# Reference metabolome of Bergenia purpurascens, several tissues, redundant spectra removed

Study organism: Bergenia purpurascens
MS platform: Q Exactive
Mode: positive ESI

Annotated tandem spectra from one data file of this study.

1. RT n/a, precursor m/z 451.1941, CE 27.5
55.0551 [1] | 67.0550 [2] | 69.0707 [3] | 79.0550 [1] | 81.0705 [3] | 91.0547 [1] | 93.0704 [2] | 95.0859 [3] | 97.0654 [1] | 105.0704 [1] | 109.1017 [2] | 121.1010 [1] | 133.1013 [1] | 185.0424 [2] | 259.0963 [1] | 289.1409 [73] [C15H22NaO4+] | 290.1446 [3] | 451.1927 [100] [C21H32NaO9+ precursor]
Ion C21H32NaO9+, likely [M+Na]+ of C21H32O9; structure open. (p = 0.99)

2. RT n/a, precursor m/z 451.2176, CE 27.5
81.0705 [36] [C6H9+] | 93.0704 [39] [C7H9+] | 95.0861 [30] [C7H11+] | 97.0653 [22] [C6H9O+] | 105.0702 [30] [C8H9+] | 107.0860 [19] [C8H11+] | 109.0650 [21] [C7H9O+] | 121.0650 [74] [C8H9O+] | 139.0753 [18] [C8H11O2+] | 147.1168 [43] [C11H15+] | 175.1119 [27] [C12H15O+] | 189.1273 [20] [C13H17O+] | 193.1225 [25] [C12H17O2+] | 199.1116 [28] [C14H15O+] | 211.1327 [26] [C12H19O3+] | 217.1223 [76] [C14H17O2+] | 235.1327 [100] [C14H19O3+] | 253.1434 [92] [C14H21O4+]
Ion C20H35O11+, likely [M+H]+ of C20H34O11; structure open. (p = 0.98).
Possible structures for C20H34O11 [M+H]+ (probability): CC(CC=CCC(C)C(CC(=O)O)OC1OC(CO)C(O)C(O)C1O)C(O)CC(=O)O, p=24%; something else, p=76%

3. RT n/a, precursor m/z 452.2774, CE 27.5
55.0551 [23] [C4H7+] | 57.0343 [15] [C3H5O+] | 67.0550 [63] [C5H7+] | 69.0707 [26] [C5H9+] | 79.0551 [26] [C6H7+] | 81.0706 [66] [C6H9+] | 83.0863 [24] [C6H11+] | 89.0604 [19] [C4H9O2+] | 91.0548 [16] [C7H7+] | 93.0704 [25] [C7H9+] | 95.0860 [63] [C7H11+] | 98.9847 [98] [H4O4P+] | 109.1012 [32] [C8H13+] | 155.0102 [100] [C3H8O5P+] | 173.0215 [20] [C3H10O6P+] | 245.2265 [37] [C18H29+] | 263.2365 [79] [C18H31O+] | 337.2734 [82]
The ion is C21H43NO7P+. Likely class: Glycerophospholipids. (p = 0.99)

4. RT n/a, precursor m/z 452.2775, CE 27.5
55.0551 [14] [C4H7+] | 57.0343 [9] [C3H5O+] | 57.0710 [10] | 67.0550 [36] [C5H7+] | 69.0707 [17] [C5H9+] | 79.0549 [11] [C6H7+] | 81.0706 [43] [C6H9+] | 83.0865 [10] [C6H11+] | 89.0605 [11] [C4H9O2+] | 93.0706 [12] [C7H9+] | 95.0862 [33] [C7H11+] | 97.1020 [8] [C7H13+] | 98.9846 [31] [H4O4P+] | 107.0860 [8] [C8H11+] | 109.1018 [14] [C8H13+] | 155.0102 [21] [C3H8O5P+] | 263.2375 [20] [C18H31O+] | 337.2737 [100]
The ion is C21H43NO7P+. (p = 0.98)

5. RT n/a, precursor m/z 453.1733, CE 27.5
55.0551 [1] | 100.1126 [1] | 181.1226 [1] | 203.0525 [3] [C6H12NaO6+] | 210.1488 [1] | 229.1197 [3] [C13H18NaO2+] | 231.0995 [1] | 247.1315 [1] | 273.1099 [1] | 291.1202 [27] [C14H20NaO5+] | 292.1254 [1] | 409.1829 [2] [C19H30NaO8+] | 453.1730 [100] [C20H30NaO10+ precursor]
Ion C20H30NaO10+, likely [M+Na]+ of C20H30O10; structure open. (p = 0.97)

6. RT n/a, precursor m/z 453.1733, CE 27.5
203.0525 [5] [C6H12NaO6+] | 229.1195 [1] [C13H18NaO2+] | 247.1310 [1] [C13H20NaO3+] | 291.1202 [17] [C14H20NaO5+] | 292.1231 [1] | 409.1827 [2] [C19H30NaO8+] | 453.1723 [100] [C20H30NaO10+ precursor]
Ion C20H30NaO10+, likely [M+Na]+ of C20H30O10; structure open. (p = 0.96)

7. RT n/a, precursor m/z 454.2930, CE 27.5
57.0345 [3] | 57.0708 [23] [C4H9+] | 62.0609 [25] [C2H8NO+] | 67.0550 [5] [C5H7+] | 69.0707 [3] | 71.0863 [13] [C5H11+] | 81.0706 [6] [C6H9+] | 83.0862 [4] [C6H11+] | 85.1018 [8] [C6H13+] | 95.0861 [10] [C7H11+] | 98.9847 [7] [H4O4P+] | 109.1016 [3] | 155.0105 [5] [C3H8O5P+] | 282.2790 [11] [C18H36NO+] | 313.2736 [100] [C19H37O3+] | 314.2757 [4] | 393.2402 [7] [C19H38O6P+] | 436.2829 [3]
LPE 16:0, C21H44NO7P, [M+H]+; lysophosphatidylethanolamine by its class-specific fragments. Branching and the place of the chain on the backbone are not determined.

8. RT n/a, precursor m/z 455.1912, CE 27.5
55.0551 [5] [C4H7+] | 67.0550 [18] [C5H7+] | 81.0341 [11] [C5H5O+] | 81.0705 [12] [C6H9+] | 95.0861 [8] [C7H11+] | 100.1125 [9] | 109.0287 [16] [C6H5O2+] | 109.1015 [41] [C8H13+] | 137.0961 [100] [C9H13O+] | 155.1067 [5] [C9H15O2+] | 165.0911 [100] [C10H13O2+] | 182.1540 [6] | 183.1016 [7] [C10H15O3+] | 201.1120 [7] [C10H17O4+] | 210.1486 [5] | 291.1219 [5] [C16H19O5+] | 293.1721 [8] | 309.1331 [27] [C16H21O6+]
Ion C22H31O10+, likely [M+H]+ of C22H30O10; structure open. (p = 0.91)

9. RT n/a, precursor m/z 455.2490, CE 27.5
55.0551 [9] [C4H7+] | 57.0344 [11] [C3H5O+] | 69.0344 [4] [C4H5O+] | 69.0707 [93] [C5H9+] | 71.0500 [52] [C4H7O+] | 73.0292 [4] | 75.0448 [8] [C3H7O2+] | 83.0498 [11] [C5H7O+] | 85.0291 [100] [C4H5O2+] | 97.0289 [5] [C5H5O2+] | 111.0445 [11] [C6H7O2+] | 111.1173 [38] [C8H15+] | 127.0392 [5] [C6H7O3+] | 129.0548 [28] [C6H9O3+] | 129.1277 [82] [C8H17O+] | 147.0653 [20] [C6H11O4+] | 147.1380 [25] [C8H19O2+] | 167.0342 [10] [C8H7O4+]
Ion C20H39O11+, likely [M+H]+ of C20H38O11; structure open. Likely class: Fatty Acyls. (p = 0.98)

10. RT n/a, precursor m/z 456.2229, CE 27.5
69.0343 [14] [C4H5O+] | 75.0448 [9] [C3H7O2+] | 79.0549 [20] [C6H7+] | 81.0342 [14] [C5H5O+] | 81.0705 [9] [C6H9+] | 91.0548 [15] [C7H7+] | 93.0704 [98] [C7H9+] | 95.0496 [9] [C6H7O+] | 105.0703 [8] [C8H9+] | 107.0859 [18] [C8H11+] | 119.0857 [24] [C9H11+] | 121.1014 [100] [C9H13+] | 123.0443 [21] [C7H7O2+] | 149.0961 [16] [C10H13O+] | 163.0754 [14] [C10H11O2+] | 167.1068 [32] [C10H15O2+] | 259.1331 [20] [C16H19O3+] | 311.1490 [14] [C16H23O6+]
Ion C22H34NO9+, likely [M+NH4]+ of C22H30O9; structure open. (p = 1.00)

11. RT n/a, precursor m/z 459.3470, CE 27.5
55.0551 [42] [C4H7+] | 57.0708 [73] [C4H9+] | 69.0707 [63] [C5H9+] | 71.0863 [50] [C5H11+] | 81.0706 [85] [C6H9+] | 83.0863 [41] [C6H11+] | 93.0705 [54] [C7H9+] | 95.0861 [67] [C7H11+] | 97.1017 [28] [C7H13+] | 107.0860 [55] [C8H11+] | 109.1016 [40] [C8H13+] | 121.1015 [80] [C9H13+] | 125.0600 [100] [C7H9O2+] | 127.0392 [40] [C6H7O3+] | 137.0597 [34] [C8H9O2+] | 149.1327 [45] [C11H17+] | 275.2734 [56] [C20H35+] | 459.3509 [28] [C29H47O4+ precursor]
The ion is C29H47O4+. (p = 1.00)

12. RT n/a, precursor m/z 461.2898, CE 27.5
55.0551 [16] [C4H7+] | 67.0550 [52] [C5H7+] | 69.0707 [16] [C5H9+] | 79.0549 [41] [C6H7+] | 81.0342 [63] [C5H5O+] | 81.0705 [52] [C6H9+] | 83.0861 [21] [C6H11+] | 91.0548 [37] [C7H7+] | 93.0704 [37] [C7H9+] | 95.0497 [29] [C6H7O+] | 95.0859 [16] [C7H11+] | 105.0703 [23] [C8H9+] | 107.0859 [20] [C8H11+] | 119.0858 [15] [C9H11+] | 149.1325 [16] [C11H17+] | 193.1222 [24] [C12H17O2+] | 443.2788 [15] [C27H39O5+] | 461.2895 [100] [C27H41O6+ precursor]
The ion is C27H41O6+. (p = 0.97)

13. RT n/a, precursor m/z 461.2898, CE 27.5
55.0551 [32] [C4H7+] | 67.0550 [70] [C5H7+] | 79.0549 [59] [C6H7+] | 81.0706 [60] [C6H9+] | 91.0547 [66] [C7H7+] | 93.0704 [52] [C7H9+] | 95.0861 [35] [C7H11+] | 105.0703 [56] [C8H9+] | 117.0701 [33] [C9H9+] | 119.0857 [30] [C9H11+] | 129.0700 [36] [C10H9+] | 131.0856 [51] [C10H11+] | 143.0855 [33] [C11H11+] | 145.1012 [25] [C11H13+] | 351.2315 [33] [C24H31O2+] | 369.2418 [39] [C24H33O3+] | 443.2789 [64] [C27H39O5+] | 461.2895 [100] [C27H41O6+ precursor]
The ion is C27H41O6+. (p = 0.99)

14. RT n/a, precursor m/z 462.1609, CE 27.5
53.0394 [1] | 69.0343 [3] | 71.0499 [1] | 79.0185 [2] | 81.0342 [6] [C5H5O+] | 85.0290 [2] | 97.0289 [5] [C5H5O2+] | 107.0127 [1] | 109.0289 [4] [C6H5O2+] | 125.0235 [3] | 127.0393 [7] [C6H7O3+] | 131.0697 [1] | 143.0342 [4] [C6H7O4+] | 145.0497 [1] | 153.0183 [100] [C7H5O4+] | 171.0290 [14] [C7H7O5+] | 297.0610 [7] [C13H13O8+] | 315.0710 [20] [C13H15O9+]
Ion C19H28NO12+, likely [M+NH4]+ of C19H24O12; structure open. (p = 0.99).
Possible structures for C19H24O12 [M+NH4]+ (probability): CC1CC(OC2OC(COC(=O)c3cc(O)c(O)c(O)c3)C(O)C(O)C2O)CC(=O)O1 (in silico), p=12%; something else, p=88%

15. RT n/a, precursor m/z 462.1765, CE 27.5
60.0454 [11] [C2H6NO+] | 79.0551 [5] [C6H7+] | 81.0344 [4] | 85.0291 [3] | 97.0291 [4] | 103.0548 [17] [C8H7+] | 105.0706 [2] | 106.0657 [65] [C7H8N+] | 107.0497 [12] [C7H7O+] | 109.0289 [14] [C6H5O2+] | 131.0495 [100] [C9H7O+] | 132.0530 [2] | 148.0759 [45] [C9H10NO+] | 161.0597 [7] [C10H9O2+] | 190.0865 [53] [C11H12NO2+] | 208.0970 [6] [C11H14NO3+] | 257.0814 [8] [C15H13O4+] | 275.0912 [2]
Ion C23H28NO9+, likely [M+H]+ of C23H27NO9; structure open. (p = 0.98).
Possible structures for C23H27NO9 [M+H]+ (probability): CC(=O)NC(CC(=O)OCC1OC(Oc2ccc(O)cc2)C(O)C(O)C1O)c1ccccc1 (in silico), p=13%; something else, p=87%

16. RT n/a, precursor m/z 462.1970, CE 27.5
57.0344 [8] [C3H5O+] | 71.0499 [60] [C4H7O+] | 75.0448 [5] [C3H7O2+] | 83.0498 [9] [C5H7O+] | 85.0291 [100] [C4H5O2+] | 97.0288 [6] [C5H5O2+] | 111.0443 [5] [C6H7O2+] | 119.0493 [6] [C8H7O+] | 127.0390 [5] [C6H7O3+] | 129.0548 [45] [C6H9O3+] | 147.0652 [29] [C6H11O4+] | 153.0183 [58] [C7H5O4+] | 164.0921 [7] [C6H14NO4+] | 221.0449 [5] [C11H9O5+] | 247.0595 [5] [C13H11O5+] | 275.0549 [17] | 293.0640 [7] | 329.0864 [6] [C14H17O9+]
Ion C20H32NO11+, likely [M+NH4]+ of C20H28O11; structure open. (p = 0.95)

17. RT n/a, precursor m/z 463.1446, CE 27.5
69.0343 [3] | 71.0499 [3] | 79.0185 [2] | 81.0341 [5] [C5H5O+] | 85.0289 [4] [C4H5O2+] | 97.0288 [2] | 107.0130 [2] | 109.0287 [4] [C6H5O2+] | 113.0600 [2] | 125.0235 [3] | 127.0391 [8] [C6H7O3+] | 131.0708 [2] | 143.0339 [5] [C6H7O4+] | 153.0182 [100] [C7H5O4+] | 154.0210 [2] | 171.0289 [11] [C7H7O5+] | 297.0600 [3] | 315.0709 [15] [C13H15O9+]
The ion is C19H27O13+. (p = 0.98)

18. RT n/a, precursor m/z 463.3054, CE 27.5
55.0551 [18] [C4H7+] | 67.0550 [72] [C5H7+] | 69.0706 [27] [C5H9+] | 79.0549 [50] [C6H7+] | 81.0705 [100] [C6H9+] | 83.0862 [18] [C6H11+] | 91.0548 [29] [C7H7+] | 93.0704 [69] [C7H9+] | 95.0860 [24] [C7H11+] | 97.0653 [13] [C6H9O+] | 107.0859 [35] [C8H11+] | 121.1014 [22] [C9H13+] | 135.1169 [11] [C10H15+] | 149.1325 [49] [C11H17+] | 159.1170 [18] [C12H15+] | 177.1275 [14] [C12H17O+] | 195.1380 [21] [C12H19O2+] | 463.3052 [95] [C27H43O6+ precursor]
The ion is C27H43O6+. (p = 0.95)

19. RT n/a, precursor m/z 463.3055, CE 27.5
55.0551 [17] [C4H7+] | 67.0551 [79] [C5H7+] | 69.0707 [29] [C5H9+] | 79.0549 [52] [C6H7+] | 81.0706 [100] [C6H9+] | 83.0862 [18] [C6H11+] | 91.0548 [27] [C7H7+] | 93.0704 [73] [C7H9+] | 95.0861 [24] [C7H11+] | 97.0653 [14] [C6H9O+] | 107.0859 [38] [C8H11+] | 121.1014 [22] [C9H13+] | 131.0857 [12] [C10H11+] | 135.1169 [12] [C10H15+] | 149.1326 [50] [C11H17+] | 159.1169 [20] [C12H15+] | 195.1380 [19] [C12H19O2+] | 463.3055 [90] [C27H43O6+ precursor]
The ion is C27H43O6+. (p = 0.95)

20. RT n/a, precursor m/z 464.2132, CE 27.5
57.0344 [2] | 71.0500 [11] [C4H7O+] | 85.0291 [11] [C4H5O2+] | 91.0547 [2] | 95.0498 [1] | 121.0651 [100] [C8H9O+] | 122.0684 [2] | 129.0549 [4] | 147.0653 [1] | 153.0183 [2] | 164.0921 [1] | 267.1223 [1] | 319.0449 [10]
Ion C20H34NO11+, likely [M+NH4]+ of C20H30O11; structure open. (p = 0.99).
Possible structures for C20H30O11 [M+NH4]+ (probability): COc1ccccc1COC1OC(COC2OC(C)C(O)C(O)C2O)C(O)C(O)C1O (in silico), p=7%; CC1OC(OCC2OC(Oc3ccc(CCO)cc3)C(O)C(O)C2O)C(O)C(O)C1O, p=6%; something else, p=87%

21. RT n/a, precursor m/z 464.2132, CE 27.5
57.0343 [11] [C3H5O+] | 69.0343 [7] [C4H5O+] | 71.0499 [70] [C4H7O+] | 75.0449 [5] [C3H7O2+] | 83.0498 [8] [C5H7O+] | 85.0291 [100] [C4H5O2+] | 97.0290 [5] [C5H5O2+] | 111.0442 [6] [C6H7O2+] | 121.0650 [17] [C8H9O+] | 129.0548 [42] [C6H9O3+] | 147.0652 [25] [C6H11O4+] | 156.1021 [23] [C8H14NO2+] | 163.0752 [5] [C10H11O2+] | 164.0919 [8] [C6H14NO4+] | 231.1019 [5] [C14H15O3+] | 303.0140 [10] | 303.0490 [53] | 318.1545 [8] [C14H24NO7+]
The ion is C20H34NO11+. (p = 1.00)

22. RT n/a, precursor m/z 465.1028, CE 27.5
61.0293 [1] [C2H5O2+] | 69.0343 [3] [C4H5O+] | 81.0341 [2] [C5H5O+] | 85.0290 [10] [C4H5O2+] | 97.0289 [3] [C5H5O2+] | 109.0289 [1] [C6H5O2+] | 111.0079 [1] [C5H3O3+] | 127.0391 [2] [C6H7O3+] | 137.0234 [4] [C7H5O3+] | 145.0496 [2] [C6H9O4+] | 153.0182 [6] [C7H5O4+] | 165.0184 [3] [C8H5O4+] | 201.0546 [2] [C12H9O3+] | 229.0495 [6] [C13H9O4+] | 257.0444 [4] [C14H9O5+] | 285.0394 [2] [C15H9O6+] | 303.0497 [100] [C15H11O7+] | 304.0530 [4]
Hyperoside, C21H20O12, [M+H]+, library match (level 2). SMILES c1cc(O)c(O)cc1-c1oc2cc(O)cc(O)c2c(=O)c1OC1OC(CO)C(O)C(O)C1O Ambiguous: Isoquercitroside (O=c1c(OC2OC(C(O)CO)C(O)C2O)c(-c2ccc(O)c(O)c2)oc2cc(O)cc(O)c12) fits too.

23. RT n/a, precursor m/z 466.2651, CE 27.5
55.0552 [4] | 57.0344 [5] [C3H5O+] | 67.0551 [19] [C5H7+] | 69.0706 [7] [C5H9+] | 79.0549 [9] [C6H7+] | 81.0706 [30] [C6H9+] | 83.0863 [4] [C6H11+] | 91.0548 [4] [C7H7+] | 93.0705 [19] [C7H9+] | 95.0860 [7] [C7H11+] | 97.0654 [4] [C6H9O+] | 107.0859 [11] [C8H11+] | 121.1014 [7] [C9H13+] | 149.1326 [16] [C11H17+] | 159.1168 [7] [C12H15+] | 177.1277 [4] [C12H17O+] | 195.1378 [6] [C12H19O2+] | 269.1747 [100] [C15H25O4+]
Ion C21H40NO10+, likely [M+NH4]+ of C21H36O10; structure open. (p = 0.98)

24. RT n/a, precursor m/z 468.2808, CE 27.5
55.0551 [3] | 56.9657 [3] | 57.0343 [9] [C3H5O+] | 69.0343 [3] | 71.0499 [67] [C4H7O+] | 75.0448 [4] [C3H7O2+] | 81.0707 [5] [C6H9+] | 83.0498 [10] [C5H7O+] | 85.0290 [100] [C4H5O2+] | 97.0290 [5] [C5H5O2+] | 98.9760 [5] | 111.0443 [5] [C6H7O2+] | 127.0395 [4] [C6H7O3+] | 129.0547 [41] [C6H9O3+] | 145.0497 [6] [C6H9O4+] | 147.0652 [24] [C6H11O4+] | 164.0919 [6] [C6H14NO4+] | 289.1112 [11]
Ion C21H42NO10+, likely [M+NH4]+ of C21H38O10; structure open. (p = 0.99)

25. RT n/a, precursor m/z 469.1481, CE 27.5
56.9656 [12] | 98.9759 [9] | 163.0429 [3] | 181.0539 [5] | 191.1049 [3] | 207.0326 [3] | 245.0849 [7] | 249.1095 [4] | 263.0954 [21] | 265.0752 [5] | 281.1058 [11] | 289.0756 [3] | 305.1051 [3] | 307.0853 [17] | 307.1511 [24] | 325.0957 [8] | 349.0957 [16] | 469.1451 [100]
No annotation.

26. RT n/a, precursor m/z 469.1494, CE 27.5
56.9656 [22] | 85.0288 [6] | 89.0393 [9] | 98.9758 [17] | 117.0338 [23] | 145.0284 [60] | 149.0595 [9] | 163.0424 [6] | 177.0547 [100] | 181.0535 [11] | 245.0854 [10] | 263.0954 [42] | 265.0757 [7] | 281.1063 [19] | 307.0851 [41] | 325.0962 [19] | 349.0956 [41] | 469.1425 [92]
No annotation.

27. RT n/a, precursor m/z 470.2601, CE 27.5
71.0499 [56] [C4H7O+] | 81.0341 [10] [C5H5O+] | 83.0861 [8] [C6H11+] | 85.0290 [80] [C4H5O2+] | 97.0291 [8] [C5H5O2+] | 109.1016 [50] [C8H13+] | 111.0446 [8] [C6H7O2+] | 121.0285 [8] [C7H5O2+] | 127.0394 [12] [C6H7O3+] | 127.1120 [42] [C8H15O+] | 129.0548 [25] [C6H9O3+] | 145.1224 [100] [C8H17O2+] | 147.0653 [14] [C6H11O4+] | 153.0183 [96] [C7H5O4+] | 154.0220 [8] | 171.0291 [11] [C7H7O5+] | 297.0604 [8] | 315.0706 [16]
Ion C20H40NO11+, likely [M+NH4]+ of C20H36O11; structure open. (p = 0.95)

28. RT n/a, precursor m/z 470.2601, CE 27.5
71.0499 [56] [C4H7O+] | 81.0341 [10] [C5H5O+] | 83.0861 [8] [C6H11+] | 85.0290 [80] [C4H5O2+] | 97.0291 [8] [C5H5O2+] | 109.1016 [50] [C8H13+] | 111.0446 [8] [C6H7O2+] | 121.0285 [8] [C7H5O2+] | 127.0394 [12] [C6H7O3+] | 127.1120 [42] [C8H15O+] | 129.0548 [25] [C6H9O3+] | 145.1224 [100] [C8H17O2+] | 147.0653 [14] [C6H11O4+] | 153.0183 [96] [C7H5O4+] | 154.0220 [8] | 171.0291 [11] [C7H7O5+] | 297.0604 [8] | 315.0706 [16]
Ion C20H40NO11+, likely [M+NH4]+ of C20H36O11; structure open. (p = 0.95)

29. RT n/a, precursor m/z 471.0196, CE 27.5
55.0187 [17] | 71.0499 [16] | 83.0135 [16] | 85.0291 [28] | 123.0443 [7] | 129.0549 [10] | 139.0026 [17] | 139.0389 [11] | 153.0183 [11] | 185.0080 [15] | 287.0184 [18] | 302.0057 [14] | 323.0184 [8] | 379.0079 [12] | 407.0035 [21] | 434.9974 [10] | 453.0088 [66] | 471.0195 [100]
Ion C21H11O13+, likely [M+H]+ of C21H10O13; structure open. (p = 0.96).
Possible structures for C21H10O13 [M+H]+ (probability): Valoneic acid dilactone, O=C(O)c1cc(O)c(O)c(O)c1Oc1cc2c(=O)oc3c(O)c(O)cc4c(=O)oc(c1O)c2c34, p=10%; something else, p=90%
